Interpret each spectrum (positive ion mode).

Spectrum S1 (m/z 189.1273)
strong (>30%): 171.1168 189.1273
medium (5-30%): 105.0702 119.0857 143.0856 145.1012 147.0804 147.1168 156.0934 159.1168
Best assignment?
The ion is C13H17O+. Estimated probability 1.00. RT = 559 s.
Peaks:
  189.1273 = C13H17O+ (precursor)
  171.1168 = C13H15+ loss of H2O
  159.1168 = C12H15+ loss of CH2O
  156.0934 = C12H12+•
  147.1168 = C11H15+ loss of C2H2O
  147.0804 = C10H11O+ loss of C3H6
  145.1012 = C11H13+ loss of C2H4O
  143.0856 = C11H11+ loss of C2H6O
  119.0857 = C9H11+ loss of C4H6O
  105.0702 = C8H9+ loss of C5H8O

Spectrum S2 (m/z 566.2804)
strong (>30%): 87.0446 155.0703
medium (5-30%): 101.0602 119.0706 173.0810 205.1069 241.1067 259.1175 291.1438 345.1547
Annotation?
Ion C25H44NO13+, likely [M+NH4]+ of C25H40O13; structure open. Class: Carboxylic acids and derivatives. Estimated probability 0.98. RT = 558 s.
Peaks:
  345.1547 = C16H25O8+
  291.1438 = C13H23O7+
  259.1175 = C12H19O6+
  241.1067 = C12H17O5+
  205.1069 = C9H17O5+
  173.0810 = C8H13O4+
  155.0703 = C8H11O3+
  119.0706 = C5H11O3+
  101.0602 = C5H9O2+
  87.0446 = C4H7O2+
Candidates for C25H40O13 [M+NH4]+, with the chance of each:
  16% COC(=O)CC(C)OC(=O)CC(C)OC(=O)CC(C)OC(=O)CC(C)OC(=O)CC(C)OC(=O)CC(C)O (in silico)
  84% something else

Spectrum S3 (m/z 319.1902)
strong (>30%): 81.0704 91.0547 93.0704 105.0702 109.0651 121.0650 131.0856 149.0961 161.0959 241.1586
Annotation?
Ion C19H27O4+, likely [M+H]+ of C19H26O4; structure open. Estimated probability 0.76. RT = 556 s.
Peaks:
  241.1586 = C17H21O+ loss of C2H6O3
  161.0959 = C11H13O+ loss of C8H14O3
  149.0961 = C10H13O+ loss of C9H14O3
  131.0856 = C10H11+ loss of C9H16O4
  121.0650 = C8H9O+ loss of C11H18O3
  109.0651 = C7H9O+
  105.0702 = C8H9+
  93.0704 = C7H9+
  91.0547 = C7H7+
  81.0704 = C6H9+

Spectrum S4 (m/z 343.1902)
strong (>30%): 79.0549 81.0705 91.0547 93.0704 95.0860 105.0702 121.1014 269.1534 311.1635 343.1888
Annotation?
The ion is C21H27O4+. Estimated probability 1.00. RT = 561 s.
Peaks:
  343.1888 = C21H27O4+ (precursor)
  269.1534 = C18H21O2+ loss of C3H6O2
  121.1014 = C9H13+
  105.0702 = C8H9+
  95.0860 = C7H11+
  93.0704 = C7H9+
  91.0547 = C7H7+
  81.0705 = C6H9+
  79.0549 = C6H7+

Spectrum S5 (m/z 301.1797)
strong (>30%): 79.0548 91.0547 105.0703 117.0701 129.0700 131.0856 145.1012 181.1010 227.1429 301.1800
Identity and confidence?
The ion is C19H25O3+. Estimated probability 1.00. RT = 559 s.
Peaks:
  301.1800 = C19H25O3+ (precursor)
  227.1429 = C16H19O+ loss of C3H6O2
  181.1010 = C14H13+ loss of C5H12O3
  145.1012 = C11H13+ loss of C8H12O3
  131.0856 = C10H11+ loss of C9H14O3
  129.0700 = C10H9+ loss of C9H16O3
  117.0701 = C9H9+ loss of C10H16O3
  105.0703 = C8H9+ loss of C11H16O3
  91.0547 = C7H7+
  79.0548 = C6H7+

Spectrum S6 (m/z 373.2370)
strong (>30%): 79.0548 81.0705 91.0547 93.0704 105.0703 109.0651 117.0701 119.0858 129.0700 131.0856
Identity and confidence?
Level 3: C23H32O4 | [M+H]+ | Prorenoate or isomer | C(CC1(O)CCC2C3C4CC4C4=CC(=O)CCC4(C)C3CCC21C)C(=O)O. Class: Lipids and lipid-like molecules / Steroids and steroid derivatives. RT = 554 s.
Peaks:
  131.0856 = C10H11+
  129.0700 = C10H9+
  119.0858 = C9H11+
  117.0701 = C9H9+
  109.0651 = C7H9O+
  105.0703 = C8H9+
  93.0704 = C7H9+
  91.0547 = C7H7+
  81.0705 = C6H9+
  79.0548 = C6H7+

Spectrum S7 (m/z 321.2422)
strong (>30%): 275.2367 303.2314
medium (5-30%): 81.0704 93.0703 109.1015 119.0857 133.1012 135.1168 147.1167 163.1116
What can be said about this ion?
Ion C20H33O3+, likely [M+H]+ of C20H32O3; structure open. Estimated probability 0.87. RT = 563 s.
Peaks:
  303.2314 = C20H31O2+ loss of H2O
  275.2367 = C19H31O+ loss of CH2O2
  163.1116 = C11H15O+ loss of C9H18O2
  147.1167 = C11H15+ loss of C9H18O3
  135.1168 = C10H15+ loss of C10H18O3
  133.1012 = C10H13+ loss of C10H20O3
  119.0857 = C9H11+
  109.1015 = C8H13+
  93.0703 = C7H9+
  81.0704 = C6H9+
Candidates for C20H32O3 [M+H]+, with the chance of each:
  36% 12,15-Epoxy-13,14-dimethyloctadeca-12,14,16-trienoic acid, CC=Cc1oc(CCCCCCCCCCC(=O)O)c(C)c1C
  6% 6-Oxocativic acid, CC1=CC(=O)C2C(C)(C)CCCC2(C)C1CCC(C)CC(=O)O
  58% something else

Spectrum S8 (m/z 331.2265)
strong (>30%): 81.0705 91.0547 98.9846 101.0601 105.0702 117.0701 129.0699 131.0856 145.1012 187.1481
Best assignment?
The ion is C21H31O3+. Estimated probability 1.00. RT = 555 s.
Peaks:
  187.1481 = C14H19+ loss of C7H12O3
  145.1012 = C11H13+ loss of C10H18O3
  131.0856 = C10H11+
  129.0699 = C10H9+
  117.0701 = C9H9+
  105.0702 = C8H9+
  101.0601 = C5H9O2+
  91.0547 = C7H7+
  81.0705 = C6H9+

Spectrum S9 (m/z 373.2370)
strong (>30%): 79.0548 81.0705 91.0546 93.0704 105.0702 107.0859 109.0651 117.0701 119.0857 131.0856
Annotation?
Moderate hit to Prorenoate, CC12CCC(=O)C=C1C1CC1C1C2CCC2(C)C1CCC2(O)CCC(=O)O; C23H32O4 as [M+H]+. The formula is firmer than the structure. (Steroids and steroid derivatives). RT = 569 s.
Peaks:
  131.0856 = C10H11+
  119.0857 = C9H11+
  117.0701 = C9H9+
  109.0651 = C7H9O+
  107.0859 = C8H11+
  105.0702 = C8H9+
  93.0704 = C7H9+
  91.0546 = C7H7+
  81.0705 = C6H9+
  79.0548 = C6H7+

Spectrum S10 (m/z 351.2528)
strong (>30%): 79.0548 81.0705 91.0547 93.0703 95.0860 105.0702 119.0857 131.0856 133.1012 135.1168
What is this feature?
Ion C21H35O4+, likely [M+H]+ of C21H34O4; structure open. Estimated probability 0.94. RT = 565 s.
Peaks:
  135.1168 = C10H15+
  133.1012 = C10H13+
  131.0856 = C10H11+
  119.0857 = C9H11+
  105.0702 = C8H9+
  95.0860 = C7H11+
  93.0703 = C7H9+
  91.0547 = C7H7+
  81.0705 = C6H9+
  79.0548 = C6H7+

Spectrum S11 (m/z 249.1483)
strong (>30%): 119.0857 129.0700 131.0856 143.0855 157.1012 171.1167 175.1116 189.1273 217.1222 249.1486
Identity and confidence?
The ion is C15H21O3+. Estimated probability 1.00. RT = 571 s.
Peaks:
  249.1486 = C15H21O3+ (precursor)
  217.1222 = C14H17O2+ loss of CH4O
  189.1273 = C13H17O+ loss of C2H4O2
  175.1116 = C12H15O+ loss of C3H6O2
  171.1167 = C13H15+ loss of C2H6O3
  157.1012 = C12H13+ loss of C3H8O3
  143.0855 = C11H11+ loss of C4H10O3
  131.0856 = C10H11+ loss of C5H10O3
  129.0700 = C10H9+ loss of C5H12O3
  119.0857 = C9H11+ loss of C6H10O3

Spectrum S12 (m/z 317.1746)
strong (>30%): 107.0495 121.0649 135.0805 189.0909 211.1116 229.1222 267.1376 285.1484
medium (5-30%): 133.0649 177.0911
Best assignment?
Ion C19H25O4+, likely [M+H]+ of C19H24O4; structure open. Estimated probability 0.84. RT = 562 s.
Peaks:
  285.1484 = C18H21O3+ loss of CH4O
  267.1376 = C18H19O2+ loss of CH6O2
  229.1222 = C15H17O2+ loss of C4H8O2
  211.1116 = C15H15O+ loss of C4H10O3
  189.0909 = C12H13O2+ loss of C7H12O2
  177.0911 = C11H13O2+ loss of C8H12O2
  135.0805 = C9H11O+ loss of C10H14O3
  133.0649 = C9H9O+ loss of C10H16O3
  121.0649 = C8H9O+ loss of C11H16O3
  107.0495 = C7H7O+

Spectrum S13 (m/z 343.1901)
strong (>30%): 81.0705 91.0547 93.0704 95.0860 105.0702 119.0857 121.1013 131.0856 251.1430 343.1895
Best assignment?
The ion is C21H27O4+. Estimated probability 0.99. RT = 571 s.
Peaks:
  343.1895 = C21H27O4+ (precursor)
  251.1430 = C18H19O+ loss of C3H8O3
  131.0856 = C10H11+
  121.1013 = C9H13+
  119.0857 = C9H11+
  105.0702 = C8H9+
  95.0860 = C7H11+
  93.0704 = C7H9+
  91.0547 = C7H7+
  81.0705 = C6H9+

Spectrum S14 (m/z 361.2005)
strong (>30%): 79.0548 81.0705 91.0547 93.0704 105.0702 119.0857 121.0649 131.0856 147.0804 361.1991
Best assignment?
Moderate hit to Cortisone, CC12CCC(=O)C=C1CCC1C2C(=O)CC2(C)C1CCC2(O)C(=O)CO; C21H28O5 as [M+H]+. The formula is firmer than the structure. Class: Lipids and lipid-like molecules / Steroids and steroid derivatives. RT = 558 s.
Peaks:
  361.1991 = C21H29O5+ (precursor)
  147.0804 = C10H11O+
  131.0856 = C10H11+
  121.0649 = C8H9O+
  119.0857 = C9H11+
  105.0702 = C8H9+
  93.0704 = C7H9+
  91.0547 = C7H7+
  81.0705 = C6H9+
  79.0548 = C6H7+

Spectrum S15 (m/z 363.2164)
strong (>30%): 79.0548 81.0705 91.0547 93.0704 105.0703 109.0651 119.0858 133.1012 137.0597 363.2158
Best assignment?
Ion C21H31O5+, likely [M+H]+ of C21H30O5; structure open. Estimated probability 0.75. RT = 571 s.
Peaks:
  363.2158 = C21H31O5+ (precursor)
  137.0597 = C8H9O2+
  133.1012 = C10H13+
  119.0858 = C9H11+
  109.0651 = C7H9O+
  105.0703 = C8H9+
  93.0704 = C7H9+
  91.0547 = C7H7+
  81.0705 = C6H9+
  79.0548 = C6H7+

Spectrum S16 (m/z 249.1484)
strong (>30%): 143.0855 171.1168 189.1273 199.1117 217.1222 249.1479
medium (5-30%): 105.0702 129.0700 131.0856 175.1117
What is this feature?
The ion is C15H21O3+. Estimated probability 1.00. RT = 562 s.
Peaks:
  249.1479 = C15H21O3+ (precursor)
  217.1222 = C14H17O2+ loss of CH4O
  199.1117 = C14H15O+ loss of CH6O2
  189.1273 = C13H17O+ loss of C2H4O2
  175.1117 = C12H15O+ loss of C3H6O2
  171.1168 = C13H15+ loss of C2H6O3
  143.0855 = C11H11+ loss of C4H10O3
  131.0856 = C10H11+ loss of C5H10O3
  129.0700 = C10H9+ loss of C5H12O3
  105.0702 = C8H9+ loss of C7H12O3

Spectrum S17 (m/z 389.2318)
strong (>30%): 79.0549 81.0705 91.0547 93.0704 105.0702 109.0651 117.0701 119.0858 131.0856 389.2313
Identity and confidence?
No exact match. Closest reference: Canrenoic acid, CC12CCC(=O)C=C1C=CC1C2CCC2(C)C1CCC2(O)CCC(=O)O ([M+H]+ 359.2217), shifted by +30.0106 (+CH2O). 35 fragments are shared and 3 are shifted. So [M+H]+ of C23H32O5. The link is tentative. RT = 560 s.
Peaks:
  389.2313 = C23H33O5+ (precursor)
  131.0856 = C10H11+
  119.0858 = C9H11+
  117.0701 = C9H9+
  109.0651 = C7H9O+
  105.0702 = C8H9+
  93.0704 = C7H9+
  91.0547 = C7H7+
  81.0705 = C6H9+
  79.0549 = C6H7+

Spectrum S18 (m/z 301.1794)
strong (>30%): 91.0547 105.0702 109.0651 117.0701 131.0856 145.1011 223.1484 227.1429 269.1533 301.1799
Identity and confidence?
The ion is C19H25O3+. Estimated probability 1.00. RT = 566 s.
Peaks:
  301.1799 = C19H25O3+ (precursor)
  269.1533 = C18H21O2+ loss of CH4O
  227.1429 = C16H19O+ loss of C3H6O2
  223.1484 = C17H19+ loss of C2H6O3
  145.1011 = C11H13+ loss of C8H12O3
  131.0856 = C10H11+ loss of C9H14O3
  117.0701 = C9H9+ loss of C10H16O3
  109.0651 = C7H9O+ loss of C12H16O2
  105.0702 = C8H9+ loss of C11H16O3
  91.0547 = C7H7+

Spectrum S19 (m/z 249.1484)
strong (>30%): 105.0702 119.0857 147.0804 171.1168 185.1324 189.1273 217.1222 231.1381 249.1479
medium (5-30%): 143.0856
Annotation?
The ion is C15H21O3+. Estimated probability 1.00. RT = 556 s.
Peaks:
  249.1479 = C15H21O3+ (precursor)
  231.1381 = C15H19O2+ loss of H2O
  217.1222 = C14H17O2+ loss of CH4O
  189.1273 = C13H17O+ loss of C2H4O2
  185.1324 = C14H17+ loss of CH2O2 + H2O
  171.1168 = C13H15+ loss of C2H6O3
  147.0804 = C10H11O+ loss of C5H10O2
  143.0856 = C11H11+ loss of C4H10O3
  119.0857 = C9H11+ loss of C6H10O3
  105.0702 = C8H9+ loss of C7H12O3

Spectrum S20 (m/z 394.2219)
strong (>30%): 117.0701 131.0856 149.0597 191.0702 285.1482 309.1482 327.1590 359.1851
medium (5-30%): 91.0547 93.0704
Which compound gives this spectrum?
Ion C21H32NO6+, likely [M+NH4]+ of C21H28O6; structure open. Estimated probability 0.97. RT = 553 s.
Peaks:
  359.1851 = C21H27O5+ loss of H2O + NH3
  327.1590 = C20H23O4+ loss of CH9NO2
  309.1482 = C20H21O3+ loss of CH11NO3
  285.1482 = C18H21O3+ loss of C3H11NO3
  191.0702 = C11H11O3+
  149.0597 = C9H9O2+
  131.0856 = C10H11+
  117.0701 = C9H9+
  93.0704 = C7H9+
  91.0547 = C7H7+

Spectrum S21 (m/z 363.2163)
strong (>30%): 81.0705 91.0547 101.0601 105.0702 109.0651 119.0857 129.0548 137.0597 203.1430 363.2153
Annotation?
Ion C21H31O5+, likely [M+H]+ of C21H30O5; structure open. Estimated probability 0.75. RT = 564 s.
Peaks:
  363.2153 = C21H31O5+ (precursor)
  203.1430 = C14H19O+ loss of C7H12O4
  137.0597 = C8H9O2+
  129.0548 = C6H9O3+
  119.0857 = C9H11+
  109.0651 = C7H9O+
  105.0702 = C8H9+
  101.0601 = C5H9O2+
  91.0547 = C7H7+
  81.0705 = C6H9+

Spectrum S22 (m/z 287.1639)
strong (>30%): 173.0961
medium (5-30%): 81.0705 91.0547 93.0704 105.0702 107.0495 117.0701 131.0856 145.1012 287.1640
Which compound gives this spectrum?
The ion is C18H23O3+. Estimated probability 1.00. RT = 556 s.
Peaks:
  287.1640 = C18H23O3+ (precursor)
  173.0961 = C12H13O+ loss of C6H10O2
  145.1012 = C11H13+ loss of C7H10O3
  131.0856 = C10H11+ loss of C8H12O3
  117.0701 = C9H9+ loss of C9H14O3
  107.0495 = C7H7O+ loss of C11H16O2
  105.0702 = C8H9+ loss of C10H14O3
  93.0704 = C7H9+ loss of C11H14O3
  91.0547 = C7H7+ loss of C11H16O3
  81.0705 = C6H9+

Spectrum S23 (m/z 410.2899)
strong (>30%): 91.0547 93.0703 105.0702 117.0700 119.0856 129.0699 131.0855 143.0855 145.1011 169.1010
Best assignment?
The ion is C23H40NO5+. Estimated probability 1.00. RT = 564 s.
Peaks:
  169.1010 = C13H13+
  145.1011 = C11H13+
  143.0855 = C11H11+
  131.0855 = C10H11+
  129.0699 = C10H9+
  119.0856 = C9H11+
  117.0700 = C9H9+
  105.0702 = C8H9+
  93.0703 = C7H9+
  91.0547 = C7H7+

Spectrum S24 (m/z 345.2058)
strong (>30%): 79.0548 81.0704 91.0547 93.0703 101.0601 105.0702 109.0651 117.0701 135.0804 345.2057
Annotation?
The ion is C21H29O4+. Estimated probability 1.00. RT = 566 s.
Peaks:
  345.2057 = C21H29O4+ (precursor)
  135.0804 = C9H11O+
  117.0701 = C9H9+
  109.0651 = C7H9O+
  105.0702 = C8H9+
  101.0601 = C5H9O2+
  93.0703 = C7H9+
  91.0547 = C7H7+
  81.0704 = C6H9+
  79.0548 = C6H7+

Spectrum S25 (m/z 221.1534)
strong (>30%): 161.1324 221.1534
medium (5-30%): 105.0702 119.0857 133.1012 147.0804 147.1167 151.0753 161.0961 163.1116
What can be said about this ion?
The ion is C14H21O2+. Estimated probability 1.00. RT = 572 s.
Peaks:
  221.1534 = C14H21O2+ (precursor)
  163.1116 = C11H15O+ loss of C3H6O
  161.1324 = C12H17+ loss of C2H4O2
  161.0961 = C11H13O+ loss of C3H8O
  151.0753 = C9H11O2+ loss of C5H10
  147.1167 = C11H15+ loss of C3H6O2
  147.0804 = C10H11O+ loss of C4H10O
  133.1012 = C10H13+ loss of C4H8O2
  119.0857 = C9H11+ loss of C5H10O2
  105.0702 = C8H9+ loss of C6H12O2

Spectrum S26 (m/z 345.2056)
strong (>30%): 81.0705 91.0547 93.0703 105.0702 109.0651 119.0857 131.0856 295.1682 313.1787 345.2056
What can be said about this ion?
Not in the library, but it fragments like Plomestane (C#CCC12CCC(=O)C=C1CCC1C3CCC(=O)C3(C)CCC12) offset by +34.0055 = +H2O2. 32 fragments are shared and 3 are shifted. Ion C21H29O4+, neutral C21H28O4. The formula is firmer than the structure. RT = 552 s.
Peaks:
  345.2056 = C21H29O4+ (precursor)
  131.0856 = C10H11+
  119.0857 = C9H11+
  109.0651 = C7H9O+
  105.0702 = C8H9+
  93.0703 = C7H9+
  91.0547 = C7H7+
  81.0705 = C6H9+

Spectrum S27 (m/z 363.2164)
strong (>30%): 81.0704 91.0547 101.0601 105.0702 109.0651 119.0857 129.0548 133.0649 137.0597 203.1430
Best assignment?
Ion C21H31O5+, likely [M+H]+ of C21H30O5; structure open. Estimated probability 0.74. RT = 558 s.
Peaks:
  203.1430 = C14H19O+ loss of C7H12O4
  137.0597 = C8H9O2+
  133.0649 = C9H9O+
  129.0548 = C6H9O3+
  119.0857 = C9H11+
  109.0651 = C7H9O+
  105.0702 = C8H9+
  101.0601 = C5H9O2+
  91.0547 = C7H7+
  81.0704 = C6H9+

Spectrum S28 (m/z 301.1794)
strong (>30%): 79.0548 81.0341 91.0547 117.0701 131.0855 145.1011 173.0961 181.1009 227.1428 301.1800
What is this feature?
The ion is C19H25O3+. Estimated probability 1.00. RT = 553 s.
Peaks:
  301.1800 = C19H25O3+ (precursor)
  227.1428 = C16H19O+ loss of C3H6O2
  181.1009 = C14H13+ loss of C5H12O3
  173.0961 = C12H13O+ loss of C7H12O2
  145.1011 = C11H13+ loss of C8H12O3
  131.0855 = C10H11+ loss of C9H14O3
  117.0701 = C9H9+ loss of C10H16O3
  91.0547 = C7H7+
  81.0341 = C5H5O+
  79.0548 = C6H7+

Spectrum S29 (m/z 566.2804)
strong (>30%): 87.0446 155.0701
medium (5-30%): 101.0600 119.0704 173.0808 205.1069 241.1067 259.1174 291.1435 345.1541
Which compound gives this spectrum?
Ion C25H44NO13+, likely [M+NH4]+ of C25H40O13; structure open. Class: Carboxylic acids and derivatives. Estimated probability 0.99. RT = 552 s.
Peaks:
  345.1541 = C16H25O8+
  291.1435 = C13H23O7+
  259.1174 = C12H19O6+
  241.1067 = C12H17O5+
  205.1069 = C9H17O5+
  173.0808 = C8H13O4+
  155.0701 = C8H11O3+
  119.0704 = C5H11O3+
  101.0600 = C5H9O2+
  87.0446 = C4H7O2+
Candidates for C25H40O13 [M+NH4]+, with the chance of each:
  16% COC(=O)CC(C)OC(=O)CC(C)OC(=O)CC(C)OC(=O)CC(C)OC(=O)CC(C)OC(=O)CC(C)O (in silico)
  84% something else

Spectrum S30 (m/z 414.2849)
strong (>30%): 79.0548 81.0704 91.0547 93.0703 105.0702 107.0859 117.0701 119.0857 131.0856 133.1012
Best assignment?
Ion C22H40NO6+, likely [M+NH4]+ of C22H36O6; structure open. Estimated probability 0.95. RT = 568 s.
Peaks:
  133.1012 = C10H13+
  131.0856 = C10H11+
  119.0857 = C9H11+
  117.0701 = C9H9+
  107.0859 = C8H11+
  105.0702 = C8H9+
  93.0703 = C7H9+
  91.0547 = C7H7+
  81.0704 = C6H9+
  79.0548 = C6H7+

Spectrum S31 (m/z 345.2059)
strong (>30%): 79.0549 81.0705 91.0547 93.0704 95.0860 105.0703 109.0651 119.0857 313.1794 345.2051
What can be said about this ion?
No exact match. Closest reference: Plomestane, C#CCC12CCC(=O)C=C1CCC1C3CCC(=O)C3(C)CCC12 ([M+H]+ 311.2006), shifted by +34.0055 (+H2O2). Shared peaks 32, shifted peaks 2. Formula C21H28O4, [M+H]+. The link is tentative. RT = 558 s.
Peaks:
  345.2051 = C21H29O4+ (precursor)
  119.0857 = C9H11+
  109.0651 = C7H9O+
  105.0703 = C8H9+
  95.0860 = C7H11+
  93.0704 = C7H9+
  91.0547 = C7H7+
  81.0705 = C6H9+
  79.0549 = C6H7+

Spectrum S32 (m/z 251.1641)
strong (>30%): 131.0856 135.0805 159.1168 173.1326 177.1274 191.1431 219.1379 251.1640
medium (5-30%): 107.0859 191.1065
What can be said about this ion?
Best formula C15H22O3 as [M+H]+; not identified further. RT = 562 s.
Peaks:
  251.1640 = C15H23O3+ (precursor)
  219.1379 = C14H19O2+ loss of CH4O
  191.1431 = C13H19O+ loss of C2H4O2
  191.1065 = C12H15O2+ loss of C3H8O
  177.1274 = C12H17O+ loss of C3H6O2
  173.1326 = C13H17+ loss of C2H6O3
  159.1168 = C12H15+ loss of C3H8O3
  135.0805 = C9H11O+ loss of C6H12O2
  131.0856 = C10H11+ loss of C5H12O3
  107.0859 = C8H11+ loss of C7H12O3

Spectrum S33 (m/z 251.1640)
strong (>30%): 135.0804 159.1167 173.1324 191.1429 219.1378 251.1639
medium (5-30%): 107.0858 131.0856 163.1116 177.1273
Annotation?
Ion C15H23O3+, likely [M+H]+ of C15H22O3; structure open. Estimated probability 0.97. RT = 556 s.
Peaks:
  251.1639 = C15H23O3+ (precursor)
  219.1378 = C14H19O2+ loss of CH4O
  191.1429 = C13H19O+ loss of C2H4O2
  177.1273 = C12H17O+ loss of C3H6O2
  173.1324 = C13H17+ loss of C2H6O3
  163.1116 = C11H15O+ loss of C4H8O2
  159.1167 = C12H15+ loss of C3H8O3
  135.0804 = C9H11O+ loss of C6H12O2
  131.0856 = C10H11+ loss of C5H12O3
  107.0858 = C8H11+ loss of C7H12O3

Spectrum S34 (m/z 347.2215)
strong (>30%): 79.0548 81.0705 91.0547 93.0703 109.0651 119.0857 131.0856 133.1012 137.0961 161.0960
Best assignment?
Ion C21H31O4+, likely [M+H]+ of C21H30O4; structure open. Estimated probability 0.87. RT = 555 s.
Peaks:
  161.0960 = C11H13O+ loss of C10H18O3
  137.0961 = C9H13O+
  133.1012 = C10H13+
  131.0856 = C10H11+
  119.0857 = C9H11+
  109.0651 = C7H9O+
  93.0703 = C7H9+
  91.0547 = C7H7+
  81.0705 = C6H9+
  79.0548 = C6H7+

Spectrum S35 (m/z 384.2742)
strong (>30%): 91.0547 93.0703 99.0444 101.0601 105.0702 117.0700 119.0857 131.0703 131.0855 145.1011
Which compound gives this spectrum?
The ion is C21H38NO5+. Estimated probability 0.99. RT = 557 s.
Peaks:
  145.1011 = C11H13+
  131.0855 = C10H11+
  131.0703 = C6H11O3+
  119.0857 = C9H11+
  117.0700 = C9H9+
  105.0702 = C8H9+
  101.0601 = C5H9O2+
  99.0444 = C5H7O2+
  93.0703 = C7H9+
  91.0547 = C7H7+

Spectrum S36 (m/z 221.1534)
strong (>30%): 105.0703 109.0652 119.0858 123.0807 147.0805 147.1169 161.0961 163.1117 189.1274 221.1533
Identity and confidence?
The ion is C14H21O2+. Estimated probability 1.00. RT = 560 s.
Peaks:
  221.1533 = C14H21O2+ (precursor)
  189.1274 = C13H17O+ loss of CH4O
  163.1117 = C11H15O+ loss of C3H6O
  161.0961 = C11H13O+ loss of C3H8O
  147.1169 = C11H15+ loss of C3H6O2
  147.0805 = C10H11O+ loss of C4H10O
  123.0807 = C8H11O+ loss of C6H10O
  119.0858 = C9H11+ loss of C5H10O2
  109.0652 = C7H9O+ loss of C7H12O
  105.0703 = C8H9+ loss of C6H12O2

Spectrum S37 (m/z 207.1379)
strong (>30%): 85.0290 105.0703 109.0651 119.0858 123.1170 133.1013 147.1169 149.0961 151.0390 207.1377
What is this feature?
The ion is C13H19O2+. Estimated probability 1.00. RT = 561 s.
Peaks:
  207.1377 = C13H19O2+ (precursor)
  149.0961 = C10H13O+ loss of C3H6O
  147.1169 = C11H15+ loss of C2H4O2
  133.1013 = C10H13+ loss of C3H6O2
  123.1170 = C9H15+ loss of C4H4O2
  119.0858 = C9H11+ loss of C4H8O2
  109.0651 = C7H9O+ loss of C6H10O
  105.0703 = C8H9+ loss of C5H10O2
  85.0290 = C4H5O2+ loss of C9H14

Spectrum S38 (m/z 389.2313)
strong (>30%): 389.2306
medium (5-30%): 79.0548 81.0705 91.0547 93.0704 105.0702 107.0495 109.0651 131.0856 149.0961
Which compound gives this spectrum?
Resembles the [M+H]+ spectrum of Canrenoic acid (CC12CCC(=O)C=C1C=CC1C2CCC2(C)C1CCC2(O)CCC(=O)O, m/z 359.2217); the precursor differs by +CH2O. (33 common, 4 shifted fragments) Formula C23H32O5, [M+H]+. The formula is firmer than the structure. RT = 554 s.
Peaks:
  389.2306 = C23H33O5+ (precursor)
  149.0961 = C10H13O+
  131.0856 = C10H11+
  109.0651 = C7H9O+
  107.0495 = C7H7O+
  105.0702 = C8H9+
  93.0704 = C7H9+
  91.0547 = C7H7+
  81.0705 = C6H9+
  79.0548 = C6H7+

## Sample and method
Source given for the study: environmental samples
Instrument: Q Exactive
Material: seawater dissolved organic matter
Method: IODA acquisition, positive mode
Project: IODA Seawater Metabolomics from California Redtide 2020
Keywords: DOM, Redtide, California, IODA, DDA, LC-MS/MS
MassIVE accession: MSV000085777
